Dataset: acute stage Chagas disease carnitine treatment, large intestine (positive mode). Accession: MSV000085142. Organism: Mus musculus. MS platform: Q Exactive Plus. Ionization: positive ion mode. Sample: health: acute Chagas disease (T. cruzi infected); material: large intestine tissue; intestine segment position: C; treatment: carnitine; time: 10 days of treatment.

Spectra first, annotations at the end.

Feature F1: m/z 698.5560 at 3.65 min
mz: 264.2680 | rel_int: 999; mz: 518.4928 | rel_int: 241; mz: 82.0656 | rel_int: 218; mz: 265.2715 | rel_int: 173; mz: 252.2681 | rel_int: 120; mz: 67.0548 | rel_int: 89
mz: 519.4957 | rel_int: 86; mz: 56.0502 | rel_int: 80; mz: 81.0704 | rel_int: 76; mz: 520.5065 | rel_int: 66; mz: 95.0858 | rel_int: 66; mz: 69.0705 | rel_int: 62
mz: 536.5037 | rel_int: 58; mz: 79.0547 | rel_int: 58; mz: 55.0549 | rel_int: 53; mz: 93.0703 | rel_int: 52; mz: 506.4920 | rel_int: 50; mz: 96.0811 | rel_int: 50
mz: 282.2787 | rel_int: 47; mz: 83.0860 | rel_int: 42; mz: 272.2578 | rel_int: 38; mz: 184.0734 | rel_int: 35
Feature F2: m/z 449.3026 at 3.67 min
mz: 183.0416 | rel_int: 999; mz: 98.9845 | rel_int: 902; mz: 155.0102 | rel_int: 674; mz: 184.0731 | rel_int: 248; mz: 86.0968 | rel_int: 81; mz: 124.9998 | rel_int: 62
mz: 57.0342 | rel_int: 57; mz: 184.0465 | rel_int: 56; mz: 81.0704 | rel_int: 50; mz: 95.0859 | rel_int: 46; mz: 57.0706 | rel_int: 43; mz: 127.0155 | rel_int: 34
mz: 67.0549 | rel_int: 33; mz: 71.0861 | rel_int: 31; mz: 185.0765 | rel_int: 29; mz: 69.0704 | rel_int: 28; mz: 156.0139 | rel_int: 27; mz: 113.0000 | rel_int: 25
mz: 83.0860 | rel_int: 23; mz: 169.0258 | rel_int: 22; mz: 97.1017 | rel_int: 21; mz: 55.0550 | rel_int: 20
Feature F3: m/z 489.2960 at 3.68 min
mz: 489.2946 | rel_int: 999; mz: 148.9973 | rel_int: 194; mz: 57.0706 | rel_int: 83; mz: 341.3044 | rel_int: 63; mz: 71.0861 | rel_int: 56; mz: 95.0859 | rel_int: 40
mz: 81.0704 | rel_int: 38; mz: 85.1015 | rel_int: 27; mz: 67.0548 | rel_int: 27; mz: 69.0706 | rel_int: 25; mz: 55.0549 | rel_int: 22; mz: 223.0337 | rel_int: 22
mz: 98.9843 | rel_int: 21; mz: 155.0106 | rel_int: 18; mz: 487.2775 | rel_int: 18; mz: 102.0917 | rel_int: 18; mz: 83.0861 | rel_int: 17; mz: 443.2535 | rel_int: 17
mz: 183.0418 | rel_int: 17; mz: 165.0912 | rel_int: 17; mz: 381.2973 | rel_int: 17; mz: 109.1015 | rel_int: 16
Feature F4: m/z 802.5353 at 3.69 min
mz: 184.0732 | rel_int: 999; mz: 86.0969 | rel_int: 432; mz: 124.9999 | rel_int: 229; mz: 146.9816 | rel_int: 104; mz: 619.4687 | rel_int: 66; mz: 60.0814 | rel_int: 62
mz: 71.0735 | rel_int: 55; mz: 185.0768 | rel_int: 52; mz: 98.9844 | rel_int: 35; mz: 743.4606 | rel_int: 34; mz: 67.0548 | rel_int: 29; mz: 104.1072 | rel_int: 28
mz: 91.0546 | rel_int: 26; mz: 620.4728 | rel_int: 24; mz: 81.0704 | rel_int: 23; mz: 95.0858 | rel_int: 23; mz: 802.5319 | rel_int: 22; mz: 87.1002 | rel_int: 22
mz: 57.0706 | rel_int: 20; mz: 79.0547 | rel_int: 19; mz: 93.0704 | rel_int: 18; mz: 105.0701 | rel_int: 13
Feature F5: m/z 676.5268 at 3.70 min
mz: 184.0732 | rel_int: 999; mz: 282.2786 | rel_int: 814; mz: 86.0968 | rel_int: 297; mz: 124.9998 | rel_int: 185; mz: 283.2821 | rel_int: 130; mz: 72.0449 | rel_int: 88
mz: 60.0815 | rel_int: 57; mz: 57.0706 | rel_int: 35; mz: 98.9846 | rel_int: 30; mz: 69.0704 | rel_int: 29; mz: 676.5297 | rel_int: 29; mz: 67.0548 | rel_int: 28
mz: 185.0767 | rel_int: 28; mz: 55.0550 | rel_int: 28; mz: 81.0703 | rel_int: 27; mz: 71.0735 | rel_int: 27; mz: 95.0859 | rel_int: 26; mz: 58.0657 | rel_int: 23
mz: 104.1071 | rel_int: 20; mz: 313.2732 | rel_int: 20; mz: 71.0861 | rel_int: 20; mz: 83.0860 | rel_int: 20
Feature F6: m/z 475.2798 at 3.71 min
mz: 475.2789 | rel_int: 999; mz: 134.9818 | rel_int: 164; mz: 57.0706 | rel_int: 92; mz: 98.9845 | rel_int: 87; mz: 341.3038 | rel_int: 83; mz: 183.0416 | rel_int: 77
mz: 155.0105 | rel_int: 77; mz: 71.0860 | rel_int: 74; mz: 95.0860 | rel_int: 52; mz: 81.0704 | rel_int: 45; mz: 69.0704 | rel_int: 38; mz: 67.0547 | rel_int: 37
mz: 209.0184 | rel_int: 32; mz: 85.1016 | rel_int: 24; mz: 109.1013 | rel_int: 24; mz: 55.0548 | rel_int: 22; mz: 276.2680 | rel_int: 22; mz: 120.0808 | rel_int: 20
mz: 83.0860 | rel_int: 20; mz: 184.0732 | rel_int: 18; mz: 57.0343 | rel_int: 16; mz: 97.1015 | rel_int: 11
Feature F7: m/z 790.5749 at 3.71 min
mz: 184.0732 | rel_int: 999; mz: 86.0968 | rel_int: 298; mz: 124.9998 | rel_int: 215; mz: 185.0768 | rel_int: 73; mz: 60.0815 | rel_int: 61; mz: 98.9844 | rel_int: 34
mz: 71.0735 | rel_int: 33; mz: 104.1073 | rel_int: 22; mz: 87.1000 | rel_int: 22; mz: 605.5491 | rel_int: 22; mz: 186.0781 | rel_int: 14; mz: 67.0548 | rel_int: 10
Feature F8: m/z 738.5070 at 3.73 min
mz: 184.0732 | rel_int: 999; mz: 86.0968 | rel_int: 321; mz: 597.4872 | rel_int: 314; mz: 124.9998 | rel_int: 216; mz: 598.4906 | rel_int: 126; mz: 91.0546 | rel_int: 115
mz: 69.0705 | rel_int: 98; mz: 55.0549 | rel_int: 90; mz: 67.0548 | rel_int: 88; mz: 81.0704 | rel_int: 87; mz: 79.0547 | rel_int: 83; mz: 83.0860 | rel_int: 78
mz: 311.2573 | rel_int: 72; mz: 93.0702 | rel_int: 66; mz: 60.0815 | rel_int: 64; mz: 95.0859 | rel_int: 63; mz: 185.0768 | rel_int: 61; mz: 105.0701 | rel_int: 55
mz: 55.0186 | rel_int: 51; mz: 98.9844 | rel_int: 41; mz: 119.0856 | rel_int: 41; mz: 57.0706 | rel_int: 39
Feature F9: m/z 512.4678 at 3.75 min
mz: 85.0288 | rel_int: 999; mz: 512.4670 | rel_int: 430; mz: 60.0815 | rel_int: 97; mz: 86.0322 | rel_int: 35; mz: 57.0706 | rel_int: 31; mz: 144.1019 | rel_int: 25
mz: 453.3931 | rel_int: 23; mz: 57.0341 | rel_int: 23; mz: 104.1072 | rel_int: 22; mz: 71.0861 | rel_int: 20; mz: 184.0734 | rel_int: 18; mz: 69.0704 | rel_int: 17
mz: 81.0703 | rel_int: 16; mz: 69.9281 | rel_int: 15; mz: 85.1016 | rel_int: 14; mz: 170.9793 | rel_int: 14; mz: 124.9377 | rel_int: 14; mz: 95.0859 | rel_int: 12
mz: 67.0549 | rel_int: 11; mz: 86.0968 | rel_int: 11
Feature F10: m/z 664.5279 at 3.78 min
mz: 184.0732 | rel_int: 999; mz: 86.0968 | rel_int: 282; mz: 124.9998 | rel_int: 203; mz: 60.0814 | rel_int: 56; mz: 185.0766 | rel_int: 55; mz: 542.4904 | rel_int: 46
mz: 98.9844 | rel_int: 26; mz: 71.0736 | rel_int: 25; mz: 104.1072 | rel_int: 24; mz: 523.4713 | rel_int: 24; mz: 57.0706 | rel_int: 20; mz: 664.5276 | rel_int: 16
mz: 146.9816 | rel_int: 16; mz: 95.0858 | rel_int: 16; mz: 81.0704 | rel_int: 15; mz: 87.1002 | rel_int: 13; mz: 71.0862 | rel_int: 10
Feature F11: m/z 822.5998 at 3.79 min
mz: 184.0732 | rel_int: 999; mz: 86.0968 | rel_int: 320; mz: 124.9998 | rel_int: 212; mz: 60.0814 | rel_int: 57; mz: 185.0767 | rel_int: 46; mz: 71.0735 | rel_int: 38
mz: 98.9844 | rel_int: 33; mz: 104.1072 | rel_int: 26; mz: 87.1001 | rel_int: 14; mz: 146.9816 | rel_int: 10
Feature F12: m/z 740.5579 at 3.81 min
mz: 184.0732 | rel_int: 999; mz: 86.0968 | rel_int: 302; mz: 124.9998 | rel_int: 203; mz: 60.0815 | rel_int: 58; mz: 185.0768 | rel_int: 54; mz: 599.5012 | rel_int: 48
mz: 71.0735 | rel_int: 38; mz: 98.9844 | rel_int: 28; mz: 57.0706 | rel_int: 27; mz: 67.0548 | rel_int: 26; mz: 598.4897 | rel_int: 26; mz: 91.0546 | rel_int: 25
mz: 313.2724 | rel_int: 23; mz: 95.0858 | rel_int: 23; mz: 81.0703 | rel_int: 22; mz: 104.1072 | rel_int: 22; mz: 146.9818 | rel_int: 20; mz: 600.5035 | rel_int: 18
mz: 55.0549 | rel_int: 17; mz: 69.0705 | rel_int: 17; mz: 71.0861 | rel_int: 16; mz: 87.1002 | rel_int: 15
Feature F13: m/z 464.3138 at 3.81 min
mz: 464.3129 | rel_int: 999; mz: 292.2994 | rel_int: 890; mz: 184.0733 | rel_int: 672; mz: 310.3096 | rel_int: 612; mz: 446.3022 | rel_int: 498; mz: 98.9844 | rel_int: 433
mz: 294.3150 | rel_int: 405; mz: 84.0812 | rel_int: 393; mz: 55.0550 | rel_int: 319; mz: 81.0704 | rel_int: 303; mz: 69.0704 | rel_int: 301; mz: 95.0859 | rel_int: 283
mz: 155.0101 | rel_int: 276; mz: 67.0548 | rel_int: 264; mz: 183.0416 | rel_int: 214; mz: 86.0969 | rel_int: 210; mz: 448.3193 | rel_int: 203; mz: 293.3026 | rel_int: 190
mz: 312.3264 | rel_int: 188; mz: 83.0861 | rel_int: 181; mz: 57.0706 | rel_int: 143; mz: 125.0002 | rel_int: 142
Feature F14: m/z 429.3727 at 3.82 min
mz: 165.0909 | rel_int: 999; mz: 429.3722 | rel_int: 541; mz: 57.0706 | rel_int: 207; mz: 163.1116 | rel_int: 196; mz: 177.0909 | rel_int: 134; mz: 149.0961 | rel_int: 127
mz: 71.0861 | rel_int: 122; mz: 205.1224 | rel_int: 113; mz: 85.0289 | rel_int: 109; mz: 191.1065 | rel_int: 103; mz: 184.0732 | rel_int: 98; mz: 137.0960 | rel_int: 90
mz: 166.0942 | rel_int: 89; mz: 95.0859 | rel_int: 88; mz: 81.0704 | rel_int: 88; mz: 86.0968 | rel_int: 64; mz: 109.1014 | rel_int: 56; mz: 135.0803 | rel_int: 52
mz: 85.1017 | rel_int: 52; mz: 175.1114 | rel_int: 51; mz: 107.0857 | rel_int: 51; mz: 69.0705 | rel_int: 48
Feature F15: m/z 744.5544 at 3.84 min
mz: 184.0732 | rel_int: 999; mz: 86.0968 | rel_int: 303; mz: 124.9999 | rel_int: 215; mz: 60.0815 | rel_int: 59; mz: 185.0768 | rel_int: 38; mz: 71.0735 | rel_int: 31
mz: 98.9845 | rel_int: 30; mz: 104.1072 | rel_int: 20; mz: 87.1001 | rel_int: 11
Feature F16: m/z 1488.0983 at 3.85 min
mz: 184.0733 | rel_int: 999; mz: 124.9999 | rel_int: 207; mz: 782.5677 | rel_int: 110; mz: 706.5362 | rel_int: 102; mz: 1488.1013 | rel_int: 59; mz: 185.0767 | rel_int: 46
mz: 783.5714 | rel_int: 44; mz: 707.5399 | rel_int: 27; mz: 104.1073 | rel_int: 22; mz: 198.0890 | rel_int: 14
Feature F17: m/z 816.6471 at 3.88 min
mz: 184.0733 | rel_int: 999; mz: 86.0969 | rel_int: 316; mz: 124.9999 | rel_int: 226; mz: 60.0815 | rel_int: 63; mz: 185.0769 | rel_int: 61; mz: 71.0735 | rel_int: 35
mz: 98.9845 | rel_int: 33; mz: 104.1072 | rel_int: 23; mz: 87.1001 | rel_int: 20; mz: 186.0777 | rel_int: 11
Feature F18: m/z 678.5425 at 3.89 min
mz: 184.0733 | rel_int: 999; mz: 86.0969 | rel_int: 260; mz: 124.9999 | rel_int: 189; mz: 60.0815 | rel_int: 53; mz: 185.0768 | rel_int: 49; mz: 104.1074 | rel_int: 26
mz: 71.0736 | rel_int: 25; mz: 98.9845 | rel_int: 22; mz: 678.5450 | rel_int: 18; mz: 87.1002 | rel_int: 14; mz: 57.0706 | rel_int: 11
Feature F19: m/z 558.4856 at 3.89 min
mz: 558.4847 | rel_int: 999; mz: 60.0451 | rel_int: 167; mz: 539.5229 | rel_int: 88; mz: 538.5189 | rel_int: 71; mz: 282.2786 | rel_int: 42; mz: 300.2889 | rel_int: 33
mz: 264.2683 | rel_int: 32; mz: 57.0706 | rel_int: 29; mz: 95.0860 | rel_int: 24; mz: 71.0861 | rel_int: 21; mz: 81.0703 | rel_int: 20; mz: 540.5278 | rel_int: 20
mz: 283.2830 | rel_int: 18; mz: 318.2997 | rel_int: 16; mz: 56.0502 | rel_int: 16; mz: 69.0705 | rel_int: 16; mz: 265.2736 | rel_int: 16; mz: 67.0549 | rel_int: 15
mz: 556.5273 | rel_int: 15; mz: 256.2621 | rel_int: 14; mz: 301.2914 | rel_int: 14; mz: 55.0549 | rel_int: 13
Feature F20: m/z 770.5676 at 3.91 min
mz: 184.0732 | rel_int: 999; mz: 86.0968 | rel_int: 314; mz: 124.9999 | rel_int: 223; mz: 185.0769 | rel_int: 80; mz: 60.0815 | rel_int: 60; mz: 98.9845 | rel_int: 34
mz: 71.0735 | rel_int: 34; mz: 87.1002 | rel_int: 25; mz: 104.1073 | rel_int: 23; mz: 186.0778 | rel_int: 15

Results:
F1 (698.5560): Lipid: HexCer 18:1;O2/16:1 (C40H75NO8, [M+H]+). Double-bond positions are not determined.
Assigned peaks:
  m/z 55.0549 C4H7+
  m/z 56.0502 C3H6N+
  m/z 67.0548 C5H7+
  m/z 69.0705 C5H9+
  m/z 79.0547 C6H7+
  m/z 81.0704 C6H9+
  m/z 82.0656 C5H8N+
  m/z 83.0860 C6H11+
  m/z 93.0703 C7H9+
  m/z 95.0858 C7H11+
  m/z 96.0811 C6H10N+
  m/z 252.2681 C17H34N+
  m/z 264.2680 C18H34N+
  m/z 282.2787 C18H36NO+
  m/z 506.4920 C33H64NO2+
  m/z 518.4928 C34H64NO2+
  m/z 536.5037 C34H66NO3+
F2 (449.3026): Composition C23H46O6P+; not identified further. This ion alone may not settle the call.
Assigned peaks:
  m/z 57.0342 C3H5O+
  m/z 57.0706 C4H9+
  m/z 81.0704 C6H9+
  m/z 95.0859 C7H11+
  m/z 98.9845 H4O4P+
  m/z 124.9998 C2H6O4P+
  m/z 155.0102 C3H8O5P+
  m/z 183.0416 C5H12O5P+
F3 (489.2960): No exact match. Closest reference: LPA 18:0 ([M+Na]+ 461.2639), shifted by +28.0313 (+C2H4). (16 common, 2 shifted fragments) That gives C23H47O7P ([M+Na]+). The formula is firmer than the structure.
Assigned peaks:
  m/z 55.0549 C4H7+
  m/z 57.0706 C4H9+
  m/z 67.0548 C5H7+
  m/z 69.0706 C5H9+
  m/z 71.0861 C5H11+
  m/z 81.0704 C6H9+
  m/z 83.0861 C6H11+
  m/z 85.1015 C6H13+
  m/z 95.0859 C7H11+
  m/z 109.1015 C8H13+
  m/z 148.9973 C2H7NaO4P+
  m/z 223.0337 C5H13NaO6P+
  m/z 341.3044 C21H41O3+
  m/z 381.2973 C21H42NaO4+
  m/z 443.2535 C21H41NaO6P+ (C2H6O lost)
  m/z 489.2946 C23H47NaO7P+ (precursor)
F4 (802.5353): Composition C44H78NNaO8P+; not identified further. This ion alone may not settle the call.
Assigned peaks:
  m/z 60.0814 C3H10N+
  m/z 86.0969 C5H12N+
  m/z 146.9816 C2H5NaO4P+
  m/z 802.5319 C44H78NNaO8P+ (precursor)
F5 (676.5268): [M+H]+ of PC O-29:1, C37H74NO7P (rule-based lipid annotation).
Assigned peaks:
  m/z 60.0815 C3H10N+
  m/z 72.0449 C3H6NO+
  m/z 86.0968 C5H12N+
  m/z 124.9998 C2H6O4P+
  m/z 184.0732 C5H15NO4P+
  m/z 282.2786 C18H36NO+
  m/z 676.5297 C37H75NO7P+ (precursor)
F6 (475.2798): C22H45NaO7P+ fits the precursor and fragments; [M+Na]+ of C22H45O7P. Structure not assigned.
Assigned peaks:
  m/z 55.0548 C4H7+
  m/z 57.0343 C3H5O+
  m/z 57.0706 C4H9+
  m/z 67.0547 C5H7+
  m/z 69.0704 C5H9+
  m/z 71.0860 C5H11+
  m/z 81.0704 C6H9+
  m/z 83.0860 C6H11+
  m/z 85.1016 C6H13+
  m/z 95.0860 C7H11+
  m/z 97.1015 C7H13+
  m/z 109.1013 C8H13+
  m/z 134.9818 CH5NaO4P+
  m/z 184.0732 C9H12O4+•
  m/z 209.0184 C4H11NaO6P+
  m/z 475.2789 C22H45NaO7P+ (precursor)
F7 (790.5749): ether phosphatidylcholine; PC O-38:7; C46H80NO7P; [M+H]+.
Assigned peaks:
  m/z 60.0815 C3H10N+
  m/z 86.0968 C5H12N+
  m/z 124.9998 C2H6O4P+
  m/z 184.0732 C5H15NO4P+
F8 (738.5070): Composition C41H73NO8P+; not identified further.
Assigned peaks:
  m/z 55.0186 C3H3O+
  m/z 55.0549 C4H7+
  m/z 60.0815 C3H10N+
  m/z 67.0548 C5H7+
  m/z 69.0705 C5H9+
  m/z 79.0547 C6H7+
  m/z 81.0704 C6H9+
  m/z 83.0860 C6H11+
  m/z 86.0968 C5H12N+
  m/z 91.0546 C7H7+
  m/z 93.0702 C7H9+
  m/z 95.0859 C7H11+
  m/z 98.9844 H4O4P+
  m/z 105.0701 C8H9+
  m/z 119.0856 C9H11+
  m/z 124.9998 C2H6O4P+
  m/z 184.0732 C5H15NO4P+
  m/z 311.2573 C19H35O3+
F9 (512.4678): acylcarnitine; CAR 24:0; C31H61NO4; [M+H]+.
Assigned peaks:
  m/z 60.0815 C3H10N+
  m/z 85.0288 C4H5O2+
  m/z 512.4670 C31H62NO4+ (precursor)
F10 (664.5279): ether phosphatidylcholine; PC O-28:0; C36H74NO7P; [M+H]+.
Assigned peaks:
  m/z 60.0814 C3H10N+
  m/z 86.0968 C5H12N+
  m/z 124.9998 C2H6O4P+
  m/z 184.0732 C5H15NO4P+
  m/z 664.5276 C36H75NO7P+ (precursor)
F11 (822.5998): Composition C47H85NO8P+; not identified further.
Assigned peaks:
  m/z 60.0814 C3H10N+
  m/z 86.0968 C5H12N+
  m/z 124.9998 C2H6O4P+
  m/z 184.0732 C5H15NO4P+
F12 (740.5579): ether phosphatidylcholine; PC O-34:4; C42H78NO7P; [M+H]+.
Assigned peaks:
  m/z 60.0815 C3H10N+
  m/z 86.0968 C5H12N+
  m/z 124.9998 C2H6O4P+
  m/z 184.0732 C5H15NO4P+
F13 (464.3138): Lipid LPE O-18:2 (C23H46NO6P, [M+H]+); chains and positions are not fixed.
Assigned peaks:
  m/z 55.0550 C4H7+
  m/z 57.0706 C4H9+
  m/z 67.0548 C5H7+
  m/z 69.0704 C5H9+
  m/z 81.0704 C6H9+
  m/z 83.0861 C6H11+
  m/z 84.0812 C5H10N+
  m/z 86.0969 C5H12N+
  m/z 95.0859 C7H11+
  m/z 98.9844 H4O4P+
  m/z 125.0002 C2H6O4P+
  m/z 155.0101 C3H8O5P+
  m/z 183.0416 C5H12O5P+
  m/z 184.0733 C5H15NO4P+
  m/z 292.2994 C20H38N+
  m/z 294.3150 C20H40N+
  m/z 310.3096 C20H40NO+
  m/z 312.3264 C20H42NO+
  m/z 446.3022 C23H45NO5P+ (H2O lost)
  m/z 464.3129 C23H47NO6P+ (precursor)
F14 (429.3727): Composition C29H49O2+; not identified further.
Assigned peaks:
  m/z 57.0706 C4H9+
  m/z 69.0705 C5H9+
  m/z 71.0861 C5H11+
  m/z 81.0704 C6H9+
  m/z 85.0289 C4H5O2+
  m/z 85.1017 C6H13+
  m/z 95.0859 C7H11+
  m/z 107.0857 C8H11+
  m/z 109.1014 C8H13+
  m/z 135.0803 C9H11O+
  m/z 137.0960 C9H13O+
  m/z 149.0961 C10H13O+
  m/z 163.1116 C11H15O+
  m/z 165.0909 C10H13O2+
  m/z 175.1114 C12H15O+
  m/z 177.0909 C11H13O2+
  m/z 191.1065 C12H15O2+
  m/z 205.1224 C13H17O2+
  m/z 429.3722 C29H49O2+ (precursor)
Ranked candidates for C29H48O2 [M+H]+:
  Cc1c(C)c2c(c(C)c1O)CCC(C)(C=CCC(C)CCCC(C)CCCC(C)C)O2: 26%
  not listed: 74%
F15 (744.5544): Composition C41H79NO8P+; not identified further. Class: Glycerophospholipids.
Assigned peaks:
  m/z 60.0815 C3H10N+
  m/z 86.0968 C5H12N+
  m/z 124.9999 C2H6O4P+
  m/z 184.0732 C5H15NO4P+
F16 (1488.0983): Best ion formula, uncertain: C82H157N2O16P2+.
Assigned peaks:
  m/z 124.9999 C2H6O4P+
  m/z 184.0733 C5H15NO4P+
  m/z 1488.1013 C82H157N2O16P2+ (precursor)
F17 (816.6471): Level 3: PC 38:1 | C46H90NO8P | [M+H]+.
Assigned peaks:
  m/z 60.0815 C3H10N+
  m/z 86.0969 C5H12N+
  m/z 124.9999 C2H6O4P+
  m/z 184.0733 C5H15NO4P+
F18 (678.5425): ether phosphatidylcholine; PC O-29:0; C37H76NO7P; [M+H]+.
Assigned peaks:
  m/z 60.0815 C3H10N+
  m/z 86.0969 C5H12N+
  m/z 124.9999 C2H6O4P+
  m/z 184.0733 C5H15NO4P+
  m/z 678.5450 C37H77NO7P+ (precursor)
F19 (558.4856): Lipid Cer 34:2;O2 (C34H65NO3, [M+Na]+); chains and positions are not fixed. This ion alone may not settle the call.
Assigned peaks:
  m/z 55.0549 C4H7+
  m/z 56.0502 C3H6N+
  m/z 57.0706 C4H9+
  m/z 60.0451 C2H6NO+
  m/z 67.0549 C5H7+
  m/z 69.0705 C5H9+
  m/z 71.0861 C5H11+
  m/z 81.0703 C6H9+
  m/z 95.0860 C7H11+
  m/z 282.2786 C18H36NO+
  m/z 300.2889 C18H38NO2+
  m/z 318.2997 C18H40NO3+
  m/z 558.4847 C34H65NNaO3+ (precursor)
F20 (770.5676): Composition C43H81NO8P+; not identified further.
Assigned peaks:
  m/z 60.0815 C3H10N+
  m/z 86.0968 C5H12N+
  m/z 124.9999 C2H6O4P+
  m/z 184.0732 C5H15NO4P+
